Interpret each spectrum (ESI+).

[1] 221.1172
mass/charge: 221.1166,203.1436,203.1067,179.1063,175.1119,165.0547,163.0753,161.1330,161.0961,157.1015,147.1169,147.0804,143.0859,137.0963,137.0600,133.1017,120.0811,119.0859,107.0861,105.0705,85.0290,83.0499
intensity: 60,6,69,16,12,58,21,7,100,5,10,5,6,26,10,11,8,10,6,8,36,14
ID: Composition C13H17O3+; not identified further. Confidence 1.00. It comes off at 487 s.
Assigned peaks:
- 83.0499 C5H7O+ (loss of C8H10O2)
- 85.0290 C4H5O2+ (loss of C9H12O)
- 105.0705 C8H9+ (loss of C5H8O3)
- 107.0861 C8H11+ (loss of C5H6O3)
- 119.0859 C9H11+ (loss of C4H6O3)
- 133.1017 C10H13+ (loss of C3H4O3)
- 137.0600 C8H9O2+ (loss of C5H8O)
- 137.0963 C9H13O+ (loss of C4H4O2)
- 143.0859 C11H11+ (loss of C2H6O3)
- 147.0804 C10H11O+ (loss of C3H6O2)
- 147.1169 C11H15+ (loss of C2H2O3)
- 157.1015 C12H13+ (loss of CH2O2 + H2O)
- 161.0961 C11H13O+ (loss of C2H4O2)
- 163.0753 C10H11O2+ (loss of C3H6O)
- 165.0547 C9H9O3+ (loss of C4H8)
- 175.1119 C12H15O+ (loss of CH2O2)
- 203.1067 C13H15O2+ (loss of H2O)
- 221.1166 precursor

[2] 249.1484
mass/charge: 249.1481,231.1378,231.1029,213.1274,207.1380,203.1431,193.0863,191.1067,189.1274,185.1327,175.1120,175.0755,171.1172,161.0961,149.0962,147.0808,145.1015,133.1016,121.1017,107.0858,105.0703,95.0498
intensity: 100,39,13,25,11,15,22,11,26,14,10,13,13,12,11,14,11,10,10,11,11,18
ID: Likely formula C15H20O3 ([M+H]+, ion C15H21O3+). Class: Prenol lipids. Confidence 0.80. It comes off at 488 s.
Assigned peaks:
- 95.0498 C6H7O+ (loss of C9H14O2)
- 105.0703 C8H9+ (loss of C7H12O3)
- 107.0858 C8H11+ (loss of C7H10O3)
- 133.1016 C10H13+ (loss of C5H8O3)
- 145.1015 C11H13+ (loss of C4H8O3)
- 147.0808 C10H11O+ (loss of C5H10O2)
- 149.0962 C10H13O+ (loss of C5H8O2)
- 161.0961 C11H13O+ (loss of C4H8O2)
- 171.1172 C13H15+ (loss of C2H6O3)
- 175.0755 C11H11O2+ (loss of C4H10O)
- 175.1120 C12H15O+ (loss of C3H6O2)
- 185.1327 C14H17+ (loss of CH2O2 + H2O)
- 189.1274 C13H17O+ (loss of C2H4O2)
- 191.1067 C12H15O2+ (loss of C3H6O)
- 193.0863 C11H13O3+ (loss of C4H8)
- 203.1431 C14H19O+ (loss of CH2O2)
- 207.1380 C13H19O2+ (loss of C2H2O)
- 213.1274 C15H17O+ (loss of 2 H2O)
- 231.1378 C15H19O2+ (loss of H2O)
- 249.1481 precursor

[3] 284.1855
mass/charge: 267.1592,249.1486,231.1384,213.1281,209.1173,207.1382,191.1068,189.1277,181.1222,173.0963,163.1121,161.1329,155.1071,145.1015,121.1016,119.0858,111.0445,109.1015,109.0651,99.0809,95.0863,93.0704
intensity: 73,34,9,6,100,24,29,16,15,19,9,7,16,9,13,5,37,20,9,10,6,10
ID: Likely formula C15H22O4 ([M+NH4]+, ion C15H26NO4+). Confidence 1.00. It comes off at 492 s.
Assigned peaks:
- 93.0704 C7H9+ (loss of C8H17NO4)
- 95.0863 C7H11+ (loss of C8H15NO4)
- 99.0809 C6H11O+ (loss of C9H15NO3)
- 109.0651 C7H9O+ (loss of C8H17NO3)
- 109.1015 C8H13+ (loss of C7H13NO4)
- 111.0445 C6H7O2+ (loss of C9H19NO2)
- 119.0858 C9H11+ (loss of C6H15NO4)
- 145.1015 C11H13+ (loss of C4H13NO4)
- 155.1071 C9H15O2+ (loss of C6H11NO2)
- 161.1329 C12H17+ (loss of C3H9NO4)
- 163.1121 C11H15O+ (loss of C4H11NO3)
- 173.0963 C12H13O+ (loss of C3H13NO3)
- 181.1222 C11H17O2+ (loss of C4H9NO2)
- 189.1277 C13H17O+ (loss of C2H9NO3)
- 191.1068 C12H15O2+ (loss of C3H11NO2)
- 207.1382 C13H19O2+ (loss of C2H7NO2)
- 209.1173 C12H17O3+ (loss of C3H9NO)
- 213.1281 C15H17O+ (loss of H9NO3)
- 231.1384 C15H19O2+ (loss of 2 H2O + NH3)
- 249.1486 C15H21O3+ (loss of H2O + NH3)
- 267.1592 C15H23O4+ (loss of NH3)

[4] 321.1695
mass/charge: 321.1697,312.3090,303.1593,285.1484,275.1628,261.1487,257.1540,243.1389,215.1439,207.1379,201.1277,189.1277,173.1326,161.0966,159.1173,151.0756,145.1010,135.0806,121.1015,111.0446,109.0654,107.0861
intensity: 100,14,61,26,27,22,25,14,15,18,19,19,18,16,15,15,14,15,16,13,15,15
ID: Composition C18H25O5+; not identified further. Confidence 0.99. It comes off at 495 s.
Assigned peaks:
- 107.0861 C8H11+
- 109.0654 C7H9O+
- 111.0446 C6H7O2+
- 135.0806 C9H11O+ (loss of C9H14O4)
- 145.1010 C11H13+ (loss of C7H12O5)
- 151.0756 C9H11O2+ (loss of C9H14O3)
- 159.1173 C12H15+ (loss of C6H10O5)
- 161.0966 C11H13O+ (loss of C7H12O4)
- 173.1326 C13H17+ (loss of C5H8O5)
- 189.1277 C13H17O+ (loss of C5H8O4)
- 201.1277 C14H17O+ (loss of C4H8O4)
- 207.1379 C13H19O2+ (loss of C5H6O3)
- 215.1439 C15H19O+ (loss of C3H6O4)
- 243.1389 C16H19O2+ (loss of C2H6O3)
- 257.1540 C17H21O2+ (loss of CH2O2 + H2O)
- 261.1487 C16H21O3+ (loss of C2H4O2)
- 285.1484 C18H21O3+ (loss of 2 H2O)
- 303.1593 C18H23O4+ (loss of H2O)
- 321.1697 precursor

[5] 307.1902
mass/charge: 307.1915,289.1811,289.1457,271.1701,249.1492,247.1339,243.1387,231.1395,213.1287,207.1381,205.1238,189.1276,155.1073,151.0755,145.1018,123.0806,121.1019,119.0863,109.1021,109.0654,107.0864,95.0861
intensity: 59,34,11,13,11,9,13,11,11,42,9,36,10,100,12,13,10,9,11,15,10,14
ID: Composition C18H27O4+; not identified further. Confidence 1.00. It comes off at 497 s.
Assigned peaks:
- 95.0861 C7H11+
- 107.0864 C8H11+
- 109.0654 C7H9O+ (loss of C11H18O3)
- 109.1021 C8H13+ (loss of C10H14O4)
- 119.0863 C9H11+ (loss of C9H16O4)
- 123.0806 C8H11O+ (loss of C10H16O3)
- 145.1018 C11H13+ (loss of C7H14O4)
- 151.0755 C9H11O2+ (loss of C9H16O2)
- 155.1073 C9H15O2+ (loss of C9H12O2)
- 189.1276 C13H17O+ (loss of C5H10O3)
- 205.1238 C13H17O2+ (loss of C5H10O2)
- 207.1381 C13H19O2+ (loss of C5H8O2)
- 213.1287 C15H17O+ (loss of C3H10O3)
- 231.1395 C15H19O2+ (loss of C3H8O2)
- 243.1387 C16H19O2+ (loss of C2H8O2)
- 247.1339 C15H19O3+ (loss of C3H8O)
- 249.1492 C15H21O3+ (loss of C3H6O)
- 271.1701 C18H23O2+ (loss of 2 H2O)
- 289.1811 C18H25O3+ (loss of H2O)
- 307.1915 precursor

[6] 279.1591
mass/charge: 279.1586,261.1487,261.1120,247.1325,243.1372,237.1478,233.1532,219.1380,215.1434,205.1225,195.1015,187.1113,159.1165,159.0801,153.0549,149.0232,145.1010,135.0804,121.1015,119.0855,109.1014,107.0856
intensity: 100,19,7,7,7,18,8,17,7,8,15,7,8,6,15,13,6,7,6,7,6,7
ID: Composition C16H23O4+; not identified further. Confidence 1.00. It comes off at 498 s.
Assigned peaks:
- 107.0856 C8H11+ (loss of C8H12O4)
- 109.1014 C8H13+ (loss of C8H10O4)
- 119.0855 C9H11+ (loss of C7H12O4)
- 135.0804 C9H11O+ (loss of C7H12O3)
- 145.1010 C11H13+ (loss of C5H10O4)
- 149.0232 C8H5O3+ (loss of C8H18O)
- 153.0549 C8H9O3+ (loss of C8H14O)
- 159.0801 C11H11O+ (loss of C5H12O3)
- 159.1165 C12H15+ (loss of C4H8O4)
- 195.1015 C11H15O3+ (loss of C5H8O)
- 205.1225 C13H17O2+ (loss of C3H6O2)
- 215.1434 C15H19O+ (loss of CH2O2 + H2O)
- 219.1380 C14H19O2+ (loss of C2H4O2)
- 261.1487 C16H21O3+ (loss of H2O)
- 279.1586 precursor

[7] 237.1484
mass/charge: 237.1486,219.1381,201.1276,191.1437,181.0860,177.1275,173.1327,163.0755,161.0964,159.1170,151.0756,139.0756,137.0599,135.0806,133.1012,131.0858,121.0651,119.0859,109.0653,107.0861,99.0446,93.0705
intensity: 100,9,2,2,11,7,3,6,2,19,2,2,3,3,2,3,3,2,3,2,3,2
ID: Composition C14H21O3+; not identified further. Confidence 1.00. May be an in-source fragment of scan 6. It comes off at 498 s.
Assigned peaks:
- 93.0705 C7H9+ (loss of C7H12O3)
- 99.0446 C5H7O2+ (loss of C9H14O)
- 107.0861 C8H11+ (loss of C6H10O3)
- 109.0653 C7H9O+ (loss of C7H12O2)
- 119.0859 C9H11+ (loss of C5H10O3)
- 121.0651 C8H9O+ (loss of C6H12O2)
- 131.0858 C10H11+ (loss of C4H10O3)
- 133.1012 C10H13+ (loss of C4H8O3)
- 135.0806 C9H11O+ (loss of C5H10O2)
- 137.0599 C8H9O2+ (loss of C6H12O)
- 139.0756 C8H11O2+ (loss of C6H10O)
- 151.0756 C9H11O2+ (loss of C5H10O)
- 159.1170 C12H15+ (loss of C2H6O3)
- 161.0964 C11H13O+ (loss of C3H8O2)
- 163.0755 C10H11O2+ (loss of C4H10O)
- 173.1327 C13H17+ (loss of CH2O2 + H2O)
- 177.1275 C12H17O+ (loss of C2H4O2)
- 181.0860 C10H13O3+ (loss of C4H8)
- 191.1437 C13H19O+ (loss of CH2O2)
- 201.1276 C14H17O+ (loss of 2 H2O)
- 219.1381 C14H19O2+ (loss of H2O)
- 237.1486 precursor

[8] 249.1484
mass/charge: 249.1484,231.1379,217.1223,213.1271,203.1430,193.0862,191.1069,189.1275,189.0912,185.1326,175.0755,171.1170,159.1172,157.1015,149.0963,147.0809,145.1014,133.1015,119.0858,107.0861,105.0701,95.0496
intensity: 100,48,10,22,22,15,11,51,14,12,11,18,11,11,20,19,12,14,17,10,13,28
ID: Composition C15H21O3+; not identified further. Class: Prenol lipids. Confidence 1.00. It comes off at 510 s.
Assigned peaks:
- 95.0496 C6H7O+ (loss of C9H14O2)
- 105.0701 C8H9+ (loss of C7H12O3)
- 107.0861 C8H11+ (loss of C7H10O3)
- 119.0858 C9H11+ (loss of C6H10O3)
- 133.1015 C10H13+ (loss of C5H8O3)
- 145.1014 C11H13+ (loss of C4H8O3)
- 147.0809 C10H11O+ (loss of C5H10O2)
- 149.0963 C10H13O+ (loss of C5H8O2)
- 157.1015 C12H13+ (loss of C3H8O3)
- 159.1172 C12H15+ (loss of C3H6O3)
- 171.1170 C13H15+ (loss of C2H6O3)
- 175.0755 C11H11O2+ (loss of C4H10O)
- 185.1326 C14H17+ (loss of CH2O2 + H2O)
- 189.0912 C12H13O2+ (loss of C3H8O)
- 189.1275 C13H17O+ (loss of C2H4O2)
- 191.1069 C12H15O2+ (loss of C3H6O)
- 193.0862 C11H13O3+ (loss of C4H8)
- 203.1430 C14H19O+ (loss of CH2O2)
- 217.1223 C14H17O2+ (loss of CH4O)
- 231.1379 C15H19O2+ (loss of H2O)
- 249.1484 precursor

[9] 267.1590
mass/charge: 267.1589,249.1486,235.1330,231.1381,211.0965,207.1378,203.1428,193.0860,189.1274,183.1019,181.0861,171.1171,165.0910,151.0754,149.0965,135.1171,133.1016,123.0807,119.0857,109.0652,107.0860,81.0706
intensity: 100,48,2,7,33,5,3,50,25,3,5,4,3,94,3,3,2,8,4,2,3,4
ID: Composition C15H23O4+; not identified further. Confidence 1.00. It comes off at 513 s.
Assigned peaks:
- 123.0807 C8H11O+ (loss of C7H12O3)
- 151.0754 C9H11O2+ (loss of C6H12O2)
- 171.1171 C13H15+ (loss of C2H8O4)
- 181.0861 C10H13O3+ (loss of C5H10O)
- 189.1274 C13H17O+ (loss of C2H6O3)
- 193.0860 C11H13O3+ (loss of C4H10O)
- 207.1378 C13H19O2+ (loss of C2H4O2)
- 211.0965 C11H15O4+ (loss of C4H8)
- 231.1381 C15H19O2+ (loss of 2 H2O)
- 249.1486 C15H21O3+ (loss of H2O)
- 267.1589 precursor

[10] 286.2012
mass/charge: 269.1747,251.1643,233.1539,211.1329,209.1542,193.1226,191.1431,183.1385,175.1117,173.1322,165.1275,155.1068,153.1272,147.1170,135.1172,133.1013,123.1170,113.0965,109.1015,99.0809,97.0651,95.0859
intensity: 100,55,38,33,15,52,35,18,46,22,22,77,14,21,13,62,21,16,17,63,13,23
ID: Composition C15H28NO4+; not identified further. Confidence 1.00. It comes off at 525 s.
Assigned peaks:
- 95.0859 C7H11+ (loss of C8H17NO4)
- 97.0651 C6H9O+ (loss of C9H19NO3)
- 99.0809 C6H11O+ (loss of C9H17NO3)
- 109.1015 C8H13+ (loss of C7H15NO4)
- 113.0965 C7H13O+ (loss of C8H15NO3)
- 123.1170 C9H15+ (loss of C6H13NO4)
- 133.1013 C10H13+ (loss of C5H15NO4)
- 135.1172 C10H15+ (loss of C5H13NO4)
- 147.1170 C11H15+ (loss of C4H13NO4)
- 153.1272 C10H17O+ (loss of C5H11NO3)
- 155.1068 C9H15O2+ (loss of C6H13NO2)
- 165.1275 C11H17O+ (loss of C4H11NO3)
- 173.1322 C13H17+ (loss of C2H11NO4)
- 175.1117 C12H15O+ (loss of C3H13NO3)
- 183.1385 C11H19O2+ (loss of C4H9NO2)
- 191.1431 C13H19O+ (loss of C2H9NO3)
- 193.1226 C12H17O2+ (loss of C3H11NO2)
- 209.1542 C13H21O2+ (loss of C2H7NO2)
- 211.1329 C12H19O3+ (loss of C3H9NO)
- 233.1539 C15H21O2+ (loss of 2 H2O + NH3)
- 251.1643 C15H23O3+ (loss of H2O + NH3)
- 269.1747 C15H25O4+ (loss of NH3)

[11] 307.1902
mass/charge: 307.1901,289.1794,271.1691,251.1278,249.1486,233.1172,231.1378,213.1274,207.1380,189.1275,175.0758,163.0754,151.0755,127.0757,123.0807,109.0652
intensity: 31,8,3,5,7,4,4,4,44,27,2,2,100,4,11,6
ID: Composition C18H27O4+; not identified further. Confidence 0.97. It comes off at 525 s.
Assigned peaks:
- 109.0652 C7H9O+ (loss of C11H18O3)
- 123.0807 C8H11O+ (loss of C10H16O3)
- 151.0755 C9H11O2+ (loss of C9H16O2)
- 189.1275 C13H17O+ (loss of C5H10O3)
- 207.1380 C13H19O2+ (loss of C5H8O2)
- 231.1378 C15H19O2+ (loss of C3H8O2)
- 249.1486 C15H21O3+ (loss of C3H6O)
- 251.1278 C14H19O4+ (loss of C4H8)
- 307.1901 precursor

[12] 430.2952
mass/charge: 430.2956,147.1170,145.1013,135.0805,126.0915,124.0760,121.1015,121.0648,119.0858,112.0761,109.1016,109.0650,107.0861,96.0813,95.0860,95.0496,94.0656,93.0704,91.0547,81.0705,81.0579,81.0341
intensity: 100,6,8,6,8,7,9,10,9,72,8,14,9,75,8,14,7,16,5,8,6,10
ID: Composition C26H40NO4+; not identified further. Confidence 1.00. It comes off at 528 s.
Assigned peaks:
- 81.0341 C5H5O+
- 81.0705 C6H9+
- 91.0547 C7H7+
- 93.0704 C7H9+
- 94.0656 C6H8N+
- 95.0496 C6H7O+
- 95.0860 C7H11+
- 96.0813 C6H10N+
- 107.0861 C8H11+
- 109.0650 C7H9O+
- 109.1016 C8H13+
- 112.0761 C6H10NO+
- 119.0858 C9H11+
- 121.0648 C8H9O+
- 124.0760 C7H10NO+
- 126.0915 C7H12NO+
- 135.0805 C9H11O+
- 145.1013 C11H13+
- 147.1170 C11H15+
- 430.2956 precursor

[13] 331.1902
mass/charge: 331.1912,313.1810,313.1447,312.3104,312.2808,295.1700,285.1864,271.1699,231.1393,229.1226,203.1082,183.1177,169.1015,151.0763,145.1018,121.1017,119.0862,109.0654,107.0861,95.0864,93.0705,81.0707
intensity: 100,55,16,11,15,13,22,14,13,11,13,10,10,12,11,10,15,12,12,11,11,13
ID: Composition C20H27O4+; not identified further. Confidence 0.99. It comes off at 532 s.
Assigned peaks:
- 81.0707 C6H9+
- 93.0705 C7H9+
- 95.0864 C7H11+
- 107.0861 C8H11+
- 109.0654 C7H9O+
- 119.0862 C9H11+
- 145.1018 C11H13+ (loss of C9H14O4)
- 151.0763 C9H11O2+ (loss of C11H16O2)
- 169.1015 C13H13+ (loss of C7H14O4)
- 183.1177 C14H15+ (loss of C6H12O4)
- 203.1082 C13H15O2+ (loss of C7H12O2)
- 229.1226 C15H17O2+ (loss of C5H10O2)
- 231.1393 C15H19O2+ (loss of C5H8O2)
- 271.1699 C18H23O2+ (loss of C2H4O2)
- 285.1864 C19H25O2+ (loss of CH2O2)
- 295.1700 C20H23O2+ (loss of 2 H2O)
- 313.1810 C20H25O3+ (loss of H2O)
- 331.1912 precursor

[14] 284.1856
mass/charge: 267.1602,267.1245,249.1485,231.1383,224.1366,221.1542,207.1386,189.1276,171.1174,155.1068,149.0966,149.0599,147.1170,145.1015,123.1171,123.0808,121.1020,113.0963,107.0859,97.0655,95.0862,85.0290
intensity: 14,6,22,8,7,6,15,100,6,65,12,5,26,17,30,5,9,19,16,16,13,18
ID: Composition C15H26NO4+; not identified further. Confidence 1.00. It comes off at 532 s.
Assigned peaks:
- 85.0290 C4H5O2+ (loss of C11H21NO2)
- 95.0862 C7H11+ (loss of C8H15NO4)
- 97.0655 C6H9O+ (loss of C9H17NO3)
- 107.0859 C8H11+ (loss of C7H15NO4)
- 113.0963 C7H13O+ (loss of C8H13NO3)
- 123.0808 C8H11O+ (loss of C7H15NO3)
- 123.1171 C9H15+ (loss of C6H11NO4)
- 145.1015 C11H13+ (loss of C4H13NO4)
- 147.1170 C11H15+ (loss of C4H11NO4)
- 149.0599 C9H9O2+ (loss of C6H17NO2)
- 149.0966 C10H13O+ (loss of C5H13NO3)
- 155.1068 C9H15O2+ (loss of C6H11NO2)
- 171.1174 C13H15+ (loss of C2H11NO4)
- 189.1276 C13H17O+ (loss of C2H9NO3)
- 207.1386 C13H19O2+ (loss of C2H7NO2)
- 221.1542 C14H21O2+ (loss of CH5NO2)
- 231.1383 C15H19O2+ (loss of 2 H2O + NH3)
- 249.1485 C15H21O3+ (loss of H2O + NH3)
- 267.1602 C15H23O4+ (loss of NH3)

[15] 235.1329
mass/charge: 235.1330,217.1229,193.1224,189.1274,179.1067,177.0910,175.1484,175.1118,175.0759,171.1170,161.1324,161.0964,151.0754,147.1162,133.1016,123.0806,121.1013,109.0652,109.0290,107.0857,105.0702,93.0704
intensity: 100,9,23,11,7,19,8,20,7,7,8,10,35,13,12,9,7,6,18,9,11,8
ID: Composition C14H19O3+; not identified further. Confidence 1.00. It comes off at 533 s.
Assigned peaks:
- 93.0704 C7H9+ (loss of C7H10O3)
- 105.0702 C8H9+ (loss of C6H10O3)
- 107.0857 C8H11+ (loss of C6H8O3)
- 109.0290 C6H5O2+ (loss of C8H14O)
- 109.0652 C7H9O+ (loss of C7H10O2)
- 123.0806 C8H11O+ (loss of C6H8O2)
- 133.1016 C10H13+ (loss of C4H6O3)
- 151.0754 C9H11O2+ (loss of C5H8O)
- 161.0964 C11H13O+ (loss of C3H6O2)
- 161.1324 C12H17+ (loss of C2H2O3)
- 171.1170 C13H15+ (loss of CH2O2 + H2O)
- 175.0759 C11H11O2+ (loss of C3H8O)
- 175.1118 C12H15O+ (loss of C2H4O2)
- 177.0910 C11H13O2+ (loss of C3H6O)
- 179.1067 C11H15O2+ (loss of C3H4O)
- 189.1274 C13H17O+ (loss of CH2O2)
- 193.1224 C12H17O2+ (loss of C2H2O)
- 217.1229 C14H17O2+ (loss of H2O)
- 235.1330 precursor

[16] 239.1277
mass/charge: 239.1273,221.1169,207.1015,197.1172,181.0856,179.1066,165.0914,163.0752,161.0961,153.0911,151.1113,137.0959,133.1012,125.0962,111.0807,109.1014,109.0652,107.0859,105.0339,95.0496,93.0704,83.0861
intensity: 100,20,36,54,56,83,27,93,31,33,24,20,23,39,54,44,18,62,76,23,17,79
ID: Likely formula C13H18O4 ([M+H]+, ion C13H19O4+). Class: Benzene and substituted derivatives. Confidence 0.98. It comes off at 541 s.
Assigned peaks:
- 83.0861 C6H11+ (loss of C7H8O4)
- 93.0704 C7H9+ (loss of C6H10O4)
- 95.0496 C6H7O+ (loss of C7H12O3)
- 105.0339 C7H5O+ (loss of C6H14O3)
- 107.0859 C8H11+ (loss of C5H8O4)
- 109.0652 C7H9O+ (loss of C6H10O3)
- 109.1014 C8H13+ (loss of C5H6O4)
- 111.0807 C7H11O+ (loss of C6H8O3)
- 125.0962 C8H13O+ (loss of C5H6O3)
- 133.1012 C10H13+ (loss of C3H6O4)
- 137.0959 C9H13O+ (loss of C4H6O3)
- 151.1113 C10H15O+ (loss of C3H4O3)
- 153.0911 C9H13O2+ (loss of C4H6O2)
- 161.0961 C11H13O+ (loss of C2H6O3)
- 163.0752 C10H11O2+ (loss of C3H8O2)
- 165.0914 C10H13O2+ (loss of C3H6O2)
- 179.1066 C11H15O2+ (loss of C2H4O2)
- 181.0856 C10H13O3+ (loss of C3H6O)
- 197.1172 C11H17O3+ (loss of C2H2O)
- 207.1015 C12H15O3+ (loss of CH4O)
- 239.1273 precursor

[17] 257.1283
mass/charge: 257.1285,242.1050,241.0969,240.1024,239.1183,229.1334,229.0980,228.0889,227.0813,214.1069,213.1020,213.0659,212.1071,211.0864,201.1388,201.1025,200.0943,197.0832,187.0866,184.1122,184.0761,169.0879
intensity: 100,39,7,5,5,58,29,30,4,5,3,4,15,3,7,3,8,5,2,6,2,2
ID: Composition C15H17N2O2+; not identified further. Confidence 1.00. It comes off at 541 s.
Assigned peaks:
- 184.1122 C13H14N+ (loss of C2H3NO2)
- 200.0943 C12H12N2O+•
- 201.1025 C12H13N2O+ (loss of C3H4O)
- 201.1388 C13H17N2+ (loss of C2O2)
- 211.0864 C13H11N2O+ (loss of C2H6O)
- 212.1071 C14H14NO+ (loss of CH3NO)
- 213.0659 C12H9N2O2+ (loss of C3H8)
- 229.0980 C13H13N2O2+ (loss of C2H4)
- 229.1334 C14H17N2O+ (loss of CO)
- 239.1183 C15H15N2O+ (loss of H2O)
- 240.1024 C15H14NO2+ (loss of NH3)
- 242.1050 C14H14N2O2+•
- 257.1285 precursor

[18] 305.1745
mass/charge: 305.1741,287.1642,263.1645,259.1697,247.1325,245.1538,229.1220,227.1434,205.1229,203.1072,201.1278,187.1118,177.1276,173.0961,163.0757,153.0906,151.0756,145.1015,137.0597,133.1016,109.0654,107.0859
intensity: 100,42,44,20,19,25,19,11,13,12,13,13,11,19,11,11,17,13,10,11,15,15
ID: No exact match. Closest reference: Dihydroartemisinin, CC1CCC2C(C)C(O)OC3OC4(C)CCC1C32OO4 ([M+H-2H2O]+ 249.1485), shifted by +56.0262 (+C3H4O). Ion formula C18H25O4+. Treat the relationship as a lead only. It comes off at 543 s.
Assigned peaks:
- 107.0859 C8H11+ (loss of C10H14O4)
- 109.0654 C7H9O+ (loss of C11H16O3)
- 133.1016 C10H13+ (loss of C8H12O4)
- 137.0597 C8H9O2+ (loss of C10H16O2)
- 145.1015 C11H13+ (loss of C7H12O4)
- 151.0756 C9H11O2+ (loss of C9H14O2)
- 153.0906 C9H13O2+ (loss of C9H12O2)
- 173.0961 C12H13O+ (loss of C6H12O3)
- 177.1276 C12H17O+ (loss of C6H8O3)
- 187.1118 C13H15O+ (loss of C5H10O3)
- 201.1278 C14H17O+ (loss of C4H8O3)
- 203.1072 C13H15O2+ (loss of C5H10O2)
- 205.1229 C13H17O2+ (loss of C5H8O2)
- 227.1434 C16H19O+ (loss of C2H6O3)
- 245.1538 C16H21O2+ (loss of C2H4O2)
- 259.1697 C17H23O2+ (loss of CH2O2)
- 287.1642 C18H23O3+ (loss of H2O)
- 305.1741 precursor

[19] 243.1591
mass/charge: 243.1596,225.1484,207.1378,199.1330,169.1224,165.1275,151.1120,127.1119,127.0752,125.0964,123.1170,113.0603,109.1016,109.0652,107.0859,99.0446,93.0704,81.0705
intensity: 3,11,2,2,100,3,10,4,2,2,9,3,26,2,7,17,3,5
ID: Likely formula C13H22O4 ([M+H]+, ion C13H23O4+). Confidence 0.89. It comes off at 548 s.
Assigned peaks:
- 81.0705 C6H9+ (loss of C7H14O4)
- 99.0446 C5H7O2+ (loss of C8H16O2)
- 107.0859 C8H11+ (loss of C5H12O4)
- 109.1016 C8H13+ (loss of C5H10O4)
- 123.1170 C9H15+ (loss of C4H8O4)
- 127.1119 C8H15O+ (loss of C5H8O3)
- 151.1120 C10H15O+ (loss of C3H8O3)
- 169.1224 C10H17O2+ (loss of C3H6O2)
- 225.1484 C13H21O3+ (loss of H2O)
- 243.1596 precursor

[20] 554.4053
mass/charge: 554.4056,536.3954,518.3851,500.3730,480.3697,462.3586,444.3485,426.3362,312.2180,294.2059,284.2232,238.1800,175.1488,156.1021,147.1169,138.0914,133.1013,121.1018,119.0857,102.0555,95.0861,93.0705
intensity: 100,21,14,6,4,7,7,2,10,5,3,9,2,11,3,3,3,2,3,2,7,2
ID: Composition C31H56NO7+; not identified further. Confidence 0.91. It comes off at 551 s.
Assigned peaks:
- 93.0705 C7H9+
- 95.0861 C7H11+
- 102.0555 C4H8NO2+
- 119.0857 C9H11+
- 133.1013 C10H13+
- 138.0914 C8H12NO+
- 147.1169 C11H15+
- 156.1021 C8H14NO2+
- 175.1488 C13H19+
- 238.1800 C14H24NO2+
- 284.2232 C16H30NO3+
- 312.2180 C17H30NO4+
- 444.3485 C28H46NO3+ (loss of C3H10O4)
- 462.3586 C28H48NO4+ (loss of C3H8O3)
- 480.3697 C28H50NO5+ (loss of C3H6O2)
- 518.3851 C31H52NO5+ (loss of 2 H2O)
- 536.3954 C31H54NO6+ (loss of H2O)
- 554.4056 precursor

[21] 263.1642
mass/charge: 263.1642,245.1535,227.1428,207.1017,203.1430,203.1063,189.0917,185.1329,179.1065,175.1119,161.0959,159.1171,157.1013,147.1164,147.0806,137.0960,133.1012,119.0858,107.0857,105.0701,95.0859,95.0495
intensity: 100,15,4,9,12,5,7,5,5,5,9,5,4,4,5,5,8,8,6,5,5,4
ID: Level 3: related to the [M+H-H2O]+ ion of artemisinin, CC1CCC2C(C)C(=O)OC3OC4(C)CCC1C32OO4, with +CH2 -O (-1.9793 Da). Ion formula C16H23O3+. Treat the relationship as a lead only. It comes off at 559 s.
Assigned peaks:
- 95.0495 C6H7O+ (loss of C10H16O2)
- 95.0859 C7H11+ (loss of C9H12O3)
- 105.0701 C8H9+ (loss of C8H14O3)
- 107.0857 C8H11+ (loss of C8H12O3)
- 119.0858 C9H11+ (loss of C7H12O3)
- 133.1012 C10H13+ (loss of C6H10O3)
- 147.0806 C10H11O+ (loss of C6H12O2)
- 147.1164 C11H15+ (loss of C5H8O3)
- 157.1013 C12H13+ (loss of C4H10O3)
- 159.1171 C12H15+ (loss of C4H8O3)
- 161.0959 C11H13O+ (loss of C5H10O2)
- 175.1119 C12H15O+ (loss of C4H8O2)
- 179.1065 C11H15O2+ (loss of C5H8O)
- 185.1329 C14H17+ (loss of C2H6O3)
- 189.0917 C12H13O2+ (loss of C4H10O)
- 203.1430 C14H19O+ (loss of C2H4O2)
- 207.1017 C12H15O3+ (loss of C4H8)
- 245.1535 C16H21O2+ (loss of H2O)
- 263.1642 precursor

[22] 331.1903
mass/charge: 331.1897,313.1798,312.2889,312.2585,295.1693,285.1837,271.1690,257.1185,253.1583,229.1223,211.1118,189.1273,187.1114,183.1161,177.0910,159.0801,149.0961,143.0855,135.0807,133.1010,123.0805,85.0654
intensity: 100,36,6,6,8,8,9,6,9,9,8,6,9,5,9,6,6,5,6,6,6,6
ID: Composition C20H27O4+; not identified further. Confidence 1.00. It comes off at 568 s.
Assigned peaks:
- 85.0654 C5H9O+
- 123.0805 C8H11O+
- 133.1010 C10H13+ (loss of C10H14O4)
- 135.0807 C9H11O+ (loss of C11H16O3)
- 143.0855 C11H11+ (loss of C9H16O4)
- 149.0961 C10H13O+ (loss of C10H14O3)
- 159.0801 C11H11O+ (loss of C9H16O3)
- 177.0910 C11H13O2+ (loss of C9H14O2)
- 189.1273 C13H17O+ (loss of C7H10O3)
- 211.1118 C15H15O+ (loss of C5H12O3)
- 229.1223 C15H17O2+ (loss of C5H10O2)
- 257.1185 C16H17O3+ (loss of C4H10O)
- 295.1693 C20H23O2+ (loss of 2 H2O)
- 313.1798 C20H25O3+ (loss of H2O)
- 331.1897 precursor

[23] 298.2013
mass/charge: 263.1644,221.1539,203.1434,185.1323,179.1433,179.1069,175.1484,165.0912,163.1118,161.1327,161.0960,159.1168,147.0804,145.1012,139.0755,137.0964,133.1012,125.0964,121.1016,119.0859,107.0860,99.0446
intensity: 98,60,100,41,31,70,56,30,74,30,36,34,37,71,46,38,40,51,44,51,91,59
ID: Composition C16H28NO4+; not identified further. Confidence 1.00. It comes off at 568 s.
Assigned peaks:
- 99.0446 C5H7O2+ (loss of C11H21NO2)
- 107.0860 C8H11+ (loss of C8H17NO4)
- 119.0859 C9H11+ (loss of C7H17NO4)
- 125.0964 C8H13O+ (loss of C8H15NO3)
- 133.1012 C10H13+ (loss of C6H15NO4)
- 137.0964 C9H13O+ (loss of C7H15NO3)
- 139.0755 C8H11O2+ (loss of C8H17NO2)
- 145.1012 C11H13+ (loss of C5H15NO4)
- 147.0804 C10H11O+ (loss of C6H17NO3)
- 159.1168 C12H15+ (loss of C4H13NO4)
- 161.0960 C11H13O+ (loss of C5H15NO3)
- 161.1327 C12H17+ (loss of C4H11NO4)
- 163.1118 C11H15O+ (loss of C5H13NO3)
- 165.0912 C10H13O2+ (loss of C6H15NO2)
- 175.1484 C13H19+ (loss of C3H9NO4)
- 179.1069 C11H15O2+ (loss of C5H13NO2)
- 179.1433 C12H19O+ (loss of C4H9NO3)
- 185.1323 C14H17+ (loss of C2H11NO4)
- 203.1434 C14H19O+ (loss of C2H9NO3)
- 221.1539 C14H21O2+ (loss of C2H7NO2)
- 263.1644 C16H23O3+ (loss of H2O + NH3)

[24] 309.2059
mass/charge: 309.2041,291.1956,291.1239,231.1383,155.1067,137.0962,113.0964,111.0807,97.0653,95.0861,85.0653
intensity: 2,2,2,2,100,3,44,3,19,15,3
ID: Composition C18H29O4+; not identified further. Confidence 0.99. It comes off at 572 s.
Assigned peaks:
- 95.0861 C7H11+
- 97.0653 C6H9O+
- 113.0964 C7H13O+ (loss of C11H16O3)
- 155.1067 C9H15O2+ (loss of C9H14O2)
- 309.2041 precursor

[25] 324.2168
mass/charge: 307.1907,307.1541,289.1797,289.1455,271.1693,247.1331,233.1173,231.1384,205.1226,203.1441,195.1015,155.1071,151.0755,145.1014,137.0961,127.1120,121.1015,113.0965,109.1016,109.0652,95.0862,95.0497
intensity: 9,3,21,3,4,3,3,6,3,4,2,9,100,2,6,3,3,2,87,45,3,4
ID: Composition C18H30NO4+; not identified further. Confidence 1.00. It comes off at 574 s.
Assigned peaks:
- 109.0652 C7H9O+
- 109.1016 C8H13+
- 137.0961 C9H13O+ (loss of C9H17NO3)
- 151.0755 C9H11O2+ (loss of C9H19NO2)
- 155.1071 C9H15O2+ (loss of C9H15NO2)
- 203.1441 C14H19O+ (loss of C4H11NO3)
- 231.1384 C15H19O2+ (loss of C3H11NO2)
- 289.1797 C18H25O3+ (loss of H2O + NH3)
- 307.1907 C18H27O4+ (loss of NH3)

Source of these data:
Source given for the study: environmental samples
MS platform: Q Exactive
Study design: Surface seawater dissolved organic matter extracts from the California Current Ecosystem were analysed by native electrospray mass spectrometry. Extracts were measured with and without addition of a metal mix to study metal-binding functional metabolomics.
Preparation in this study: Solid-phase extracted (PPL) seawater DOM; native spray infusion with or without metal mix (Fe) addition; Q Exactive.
Sample metadata: material: surface seawater DOM (PPL extract); method: native electrospray, Q Exactive; setting: California Current Ecosystem surface seawater; treatment: no metal added
Project: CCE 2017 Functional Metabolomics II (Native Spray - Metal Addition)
Tags: DOM, Native ESI, Functional Metabolomics
